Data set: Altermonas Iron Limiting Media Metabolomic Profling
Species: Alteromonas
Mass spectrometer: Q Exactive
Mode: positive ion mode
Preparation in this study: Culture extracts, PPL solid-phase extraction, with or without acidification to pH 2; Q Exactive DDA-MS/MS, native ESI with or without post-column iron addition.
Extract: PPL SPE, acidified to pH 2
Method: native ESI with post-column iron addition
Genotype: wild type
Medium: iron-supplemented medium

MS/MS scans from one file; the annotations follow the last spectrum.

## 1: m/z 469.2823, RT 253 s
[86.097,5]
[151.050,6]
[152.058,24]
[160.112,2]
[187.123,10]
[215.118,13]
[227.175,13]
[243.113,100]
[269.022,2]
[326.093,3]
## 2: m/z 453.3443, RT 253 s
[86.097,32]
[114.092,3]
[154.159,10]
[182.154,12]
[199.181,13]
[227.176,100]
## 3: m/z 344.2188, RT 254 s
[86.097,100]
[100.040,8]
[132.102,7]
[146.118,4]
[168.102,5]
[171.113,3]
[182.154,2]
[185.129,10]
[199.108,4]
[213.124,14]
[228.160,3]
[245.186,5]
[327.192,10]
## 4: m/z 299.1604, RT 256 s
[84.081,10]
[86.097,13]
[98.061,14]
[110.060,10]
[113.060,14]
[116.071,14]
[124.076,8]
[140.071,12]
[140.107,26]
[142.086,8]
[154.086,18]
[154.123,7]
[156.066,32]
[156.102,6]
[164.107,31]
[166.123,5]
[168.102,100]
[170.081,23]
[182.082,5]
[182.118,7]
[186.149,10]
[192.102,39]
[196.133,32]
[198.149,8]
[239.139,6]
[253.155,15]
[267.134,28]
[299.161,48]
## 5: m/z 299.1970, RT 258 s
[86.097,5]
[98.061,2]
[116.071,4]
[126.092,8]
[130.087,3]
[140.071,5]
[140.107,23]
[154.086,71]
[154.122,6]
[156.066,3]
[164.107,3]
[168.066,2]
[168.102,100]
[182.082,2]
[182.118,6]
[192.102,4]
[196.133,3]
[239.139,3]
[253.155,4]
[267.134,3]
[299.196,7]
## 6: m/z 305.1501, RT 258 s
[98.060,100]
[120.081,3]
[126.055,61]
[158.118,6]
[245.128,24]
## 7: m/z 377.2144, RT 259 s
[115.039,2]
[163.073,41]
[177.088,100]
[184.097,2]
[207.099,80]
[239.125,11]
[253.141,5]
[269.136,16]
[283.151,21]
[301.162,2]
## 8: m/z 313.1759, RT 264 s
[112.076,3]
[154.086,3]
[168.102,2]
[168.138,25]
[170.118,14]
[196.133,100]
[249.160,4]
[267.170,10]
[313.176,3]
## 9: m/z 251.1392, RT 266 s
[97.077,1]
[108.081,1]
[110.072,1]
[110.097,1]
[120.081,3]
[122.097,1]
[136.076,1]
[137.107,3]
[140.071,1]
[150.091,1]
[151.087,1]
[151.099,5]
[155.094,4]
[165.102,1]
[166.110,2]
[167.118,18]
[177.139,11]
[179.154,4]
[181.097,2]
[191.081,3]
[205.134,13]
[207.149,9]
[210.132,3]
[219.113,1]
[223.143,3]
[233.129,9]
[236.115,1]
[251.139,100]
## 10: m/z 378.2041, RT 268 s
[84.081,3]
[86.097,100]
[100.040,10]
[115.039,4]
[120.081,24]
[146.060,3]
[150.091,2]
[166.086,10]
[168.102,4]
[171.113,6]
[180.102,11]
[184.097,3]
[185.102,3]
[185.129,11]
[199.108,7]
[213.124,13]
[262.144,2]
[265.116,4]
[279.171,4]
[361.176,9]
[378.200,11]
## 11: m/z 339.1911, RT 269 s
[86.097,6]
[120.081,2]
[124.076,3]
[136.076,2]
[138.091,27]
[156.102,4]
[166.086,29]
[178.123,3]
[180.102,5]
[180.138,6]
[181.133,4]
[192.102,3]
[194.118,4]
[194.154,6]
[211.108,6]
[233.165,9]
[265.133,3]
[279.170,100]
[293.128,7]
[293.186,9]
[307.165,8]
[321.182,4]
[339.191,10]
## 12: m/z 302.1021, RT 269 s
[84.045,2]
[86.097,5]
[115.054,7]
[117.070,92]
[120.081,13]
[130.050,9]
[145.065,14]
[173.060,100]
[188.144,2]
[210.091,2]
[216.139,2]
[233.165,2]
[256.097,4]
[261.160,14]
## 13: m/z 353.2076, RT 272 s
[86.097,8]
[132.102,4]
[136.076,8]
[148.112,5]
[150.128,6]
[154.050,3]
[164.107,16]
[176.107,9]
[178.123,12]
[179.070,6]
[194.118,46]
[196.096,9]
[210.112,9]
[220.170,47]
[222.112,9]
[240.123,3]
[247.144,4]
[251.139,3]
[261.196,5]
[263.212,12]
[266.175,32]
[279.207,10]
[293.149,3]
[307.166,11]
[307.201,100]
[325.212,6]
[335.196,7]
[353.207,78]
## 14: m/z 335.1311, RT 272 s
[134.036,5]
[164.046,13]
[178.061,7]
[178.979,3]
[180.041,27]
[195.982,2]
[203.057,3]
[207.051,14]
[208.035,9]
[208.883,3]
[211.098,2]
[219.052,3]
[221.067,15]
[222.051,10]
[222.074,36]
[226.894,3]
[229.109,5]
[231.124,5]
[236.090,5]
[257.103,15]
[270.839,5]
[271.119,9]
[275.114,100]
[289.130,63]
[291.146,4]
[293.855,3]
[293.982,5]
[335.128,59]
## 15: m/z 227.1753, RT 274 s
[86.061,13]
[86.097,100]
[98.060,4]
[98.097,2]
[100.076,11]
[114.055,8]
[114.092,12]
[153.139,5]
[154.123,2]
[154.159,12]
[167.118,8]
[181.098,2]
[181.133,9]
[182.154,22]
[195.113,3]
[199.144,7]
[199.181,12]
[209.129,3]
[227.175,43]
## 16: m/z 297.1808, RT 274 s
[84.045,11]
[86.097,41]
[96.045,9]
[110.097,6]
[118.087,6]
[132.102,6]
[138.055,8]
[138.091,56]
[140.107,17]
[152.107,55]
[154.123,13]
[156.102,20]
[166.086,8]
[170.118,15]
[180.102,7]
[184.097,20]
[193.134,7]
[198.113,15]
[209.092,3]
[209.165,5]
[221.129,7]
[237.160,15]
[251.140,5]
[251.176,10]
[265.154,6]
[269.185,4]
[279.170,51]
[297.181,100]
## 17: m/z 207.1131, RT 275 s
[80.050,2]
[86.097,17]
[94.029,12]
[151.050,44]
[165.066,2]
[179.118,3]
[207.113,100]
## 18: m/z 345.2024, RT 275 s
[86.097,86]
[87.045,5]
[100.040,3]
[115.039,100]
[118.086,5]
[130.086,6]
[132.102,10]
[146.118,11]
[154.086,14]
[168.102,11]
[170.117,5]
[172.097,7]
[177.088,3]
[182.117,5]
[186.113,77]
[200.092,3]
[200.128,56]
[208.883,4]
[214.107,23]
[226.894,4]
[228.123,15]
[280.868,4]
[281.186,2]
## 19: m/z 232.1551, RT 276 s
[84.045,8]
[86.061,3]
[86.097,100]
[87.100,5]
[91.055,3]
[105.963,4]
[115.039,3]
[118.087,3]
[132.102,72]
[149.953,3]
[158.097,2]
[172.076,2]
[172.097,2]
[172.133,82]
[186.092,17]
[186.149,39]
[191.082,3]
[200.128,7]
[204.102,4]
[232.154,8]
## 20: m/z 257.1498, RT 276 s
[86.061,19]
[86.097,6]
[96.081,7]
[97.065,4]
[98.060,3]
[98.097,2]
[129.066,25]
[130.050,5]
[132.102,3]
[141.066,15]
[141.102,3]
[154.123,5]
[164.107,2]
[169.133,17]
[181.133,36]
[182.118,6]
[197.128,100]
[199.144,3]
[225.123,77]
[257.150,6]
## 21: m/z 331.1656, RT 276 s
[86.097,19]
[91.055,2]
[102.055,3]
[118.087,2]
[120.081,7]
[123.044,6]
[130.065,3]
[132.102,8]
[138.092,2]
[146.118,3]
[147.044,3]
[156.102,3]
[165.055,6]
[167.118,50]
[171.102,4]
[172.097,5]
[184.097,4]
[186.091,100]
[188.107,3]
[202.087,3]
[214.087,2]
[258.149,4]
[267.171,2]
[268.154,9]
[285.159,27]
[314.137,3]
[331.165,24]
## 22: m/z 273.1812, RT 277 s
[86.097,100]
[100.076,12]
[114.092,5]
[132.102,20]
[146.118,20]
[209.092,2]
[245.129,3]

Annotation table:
1 (469.2823): No annotation.
2 (453.3443): Main product ions: 227.176 C12H23N2O2+, 199.181 C11H23N2O+, 86.097 C5H12N+. Composition C24H45N4O4+; not identified further. Likely class: Carboxylic acids and derivatives. (p = 0.99)
3 (344.2188): Main product ions: 327.192 C16H27N2O5+, 213.124 C10H17N2O3+, 185.129 C9H17N2O2+, 86.097 C5H12N+. Likely formula C16H29N3O5 ([M+H]+, ion C16H30N3O5+). (p = 0.86)
4 (299.1604): Main product ions: 196.133 C11H18NO2+, 192.102 C11H14NO2+, 168.102 C9H14NO2+, 156.066 C7H10NO3+. Composition C14H23N2O5+; not identified further. (p = 0.99)
5 (299.1970): Assigned ions: 168.102 C9H14NO2+, 154.086 C8H12NO2+, 140.107 C8H14NO+, 126.092 C7H12NO+. Likely formula C15H26N2O4 ([M+H]+, ion C15H27N2O4+). (p = 0.94)
6 (305.1501): Assigned ions: 245.128 C14H17N2O2+, 158.118 C8H16NO2+, 126.055 C6H8NO2+, 98.060 C5H8NO+. Composition C16H21N2O4+; not identified further. (p = 0.93)
7 (377.2144): Fragment formulas: 283.151 C11H19N6O3+, 207.099 C8H11N6O+, 177.088 C7H9N6+, 163.073 C6H7N6+. [M+H]+ of C14H28N6O6; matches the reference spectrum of COCN(CO)c1nc(N(COC)COC)nc(N(COC)COC)n1.
8 (313.1759): Likely formula C15H24N2O5 ([M+H]+, ion C15H25N2O5+). (p = 0.98)
9 (251.1392): Likely formula C13H18N2O3 ([M+H]+, ion C13H19N2O3+).
10 (378.2041): Likely formula C19H27N3O5 ([M+H]+, ion C19H28N3O5+).
11 (339.1911): Likely formula C17H26N2O5 ([M+H]+, ion C17H27N2O5+).
12 (302.1021): Fragments: 173.060 C11H9O2+, 145.065 C10H9O+, 130.050 C5H8NO3+, 120.081 C8H10N+, 117.070 C9H9+, 115.054 C9H7+. Likely formula C16H15NO5 ([M+H]+, ion C16H16NO5+). (p = 0.72)
13 (353.2076): Likely formula C18H28N2O5 ([M+H]+, ion C18H29N2O5+).
14 (335.1311): Unknown.
15 (227.1753): Composition C12H23N2O2+; not identified further. Likely class: Carboxylic acids and derivatives. (p = 1.00)
16 (297.1808): Composition C15H25N2O4+; not identified further.
17 (207.1131): Composition C11H15N2O2+; not identified further. (p = 0.99)
18 (345.2024): Likely formula C16H28N2O6 ([M+H]+, ion C16H29N2O6+).
19 (232.1551): Composition C11H22NO4+; not identified further.
20 (257.1498): Composition C12H21N2O4+; not identified further.
21 (331.1656): Likely formula C18H22N2O4 ([M+H]+, ion C18H23N2O4+).
22 (273.1812): Likely formula C13H24N2O4 ([M+H]+, ion C13H25N2O4+).
